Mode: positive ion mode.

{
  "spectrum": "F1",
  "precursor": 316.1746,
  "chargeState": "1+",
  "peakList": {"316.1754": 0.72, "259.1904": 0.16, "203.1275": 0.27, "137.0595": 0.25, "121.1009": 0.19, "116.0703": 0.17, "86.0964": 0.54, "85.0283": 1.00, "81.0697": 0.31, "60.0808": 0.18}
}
acylcarnitine; CAR 8:2;O2; C15H25NO6; [M+H]+. Eluted at 3.4 min.

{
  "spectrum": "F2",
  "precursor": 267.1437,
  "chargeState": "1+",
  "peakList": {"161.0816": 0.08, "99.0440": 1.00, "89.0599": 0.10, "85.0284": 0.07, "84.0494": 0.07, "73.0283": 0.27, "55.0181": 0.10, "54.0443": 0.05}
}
C11H23O7+; most likely C11H22O7 as [M+H]+. No structure assigned. Confidence 0.97. Eluted at 3.5 min.
Candidates for C11H22O7 [M+H]+, with the chance of each: 0.04 O=C(O)CCOCCOCCOCCOCCO (in silico) | 0.03 O=C(CCO)OCCOCCOCCOCCO (in silico) | 0.03 O=C(CCOCCO)OCCOCCOCCO (in silico) | 0.90 other

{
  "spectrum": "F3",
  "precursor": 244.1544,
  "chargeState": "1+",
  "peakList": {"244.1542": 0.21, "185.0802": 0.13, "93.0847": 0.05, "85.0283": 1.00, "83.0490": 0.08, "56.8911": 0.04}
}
Composition C12H22NO4+; not identified further. Class: Fatty Acyls. Confidence 1.00. Eluted at 3.3 min.

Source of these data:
Source: Mus musculus
MS platform: Q Exactive
Sample metadata: genotype: Baat knockout; material: gallbladder; extract: 70% methanol
Data set: BAAT knockout mouse metabolome
MassIVE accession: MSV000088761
